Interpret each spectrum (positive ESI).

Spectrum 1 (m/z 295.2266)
(277.2160,420) (C18H29O2+ (loss of H2O))
(179.1430,1000) (C12H19O+)
(149.1326,180) (C11H17+)
(135.1169,465) (C10H15+)
(121.1015,383) (C9H13+)
(119.0858,168) (C9H11+)
(109.1016,250) (C8H13+)
(107.0858,475) (C8H11+)
(105.0702,147) (C8H9+)
(99.0809,289) (C6H11O+)
(97.0652,142) (C6H9O+)
(95.0861,439) (C7H11+)
(95.0496,132) (C6H7O+)
(93.0705,779) (C7H9+)
(91.0547,351) (C7H7+)
(83.0860,201) (C6H11+)
(81.0705,579) (C6H9+)
(79.0550,470) (C6H7+)
(71.0864,368) (C5H11+)
(69.0705,219) (C5H9+)
(67.0550,556) (C5H7+)
(55.0552,339) (C4H7+)
Call: Likely formula C18H30O3 ([M+H]+, ion C18H31O3+). (p = 0.74). Energy setting: 27.5.

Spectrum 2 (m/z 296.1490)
(296.1489,95) (C15H22NO5+ (precursor))
(251.0914,142) (C13H15O5+ (loss of C2H7N))
(207.0652,1000) (C11H11O4+ (loss of C4H11NO))
(175.0390,506)
(153.0183,87) (C7H5O4+)
(147.0440,296) (C9H7O2+)
(119.0494,332) (C8H7O+)
(91.0548,224) (C7H7+)
(90.0919,123) (C4H12NO+)
(72.0815,707) (C4H10N+)
Call: Likely formula C15H21NO5 ([M+H]+, ion C15H22NO5+). Likely class: Cinnamic acids and derivatives. (p = 0.95). Energy setting: 27.5.
Possible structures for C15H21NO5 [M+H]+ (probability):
- 17% COc1cc(C=CC(=O)OC(C)N(C)C)cc(OC)c1O (in silico)
- 83% other

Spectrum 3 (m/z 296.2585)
(296.2584,1000) (C18H34NO2+ (precursor))
(278.2478,328) (C18H32NO+ (loss of H2O))
(276.2320,29)
(110.0969,22) (C7H12N+)
(96.0814,61) (C6H10N+)
(95.0860,22) (C7H11+)
(94.0658,19) (C6H8N+)
(93.0704,24) (C7H9+)
(82.0658,20) (C5H8N+)
(81.0705,34) (C6H9+)
(79.0548,19) (C6H7+)
(70.0659,28) (C4H8N+)
(69.0707,28) (C5H9+)
(67.0550,22) (C5H7+)
(55.0551,25) (C4H7+)
Call: Composition C18H34NO2+; not identified further. (p = 1.00). Energy setting: 27.5.

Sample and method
Source given for the study: Cheniella glauca
MS platform: Q Exactive
Dataset: Reference metabolome of Cheniella glauca, several tissues, redundant spectra removed
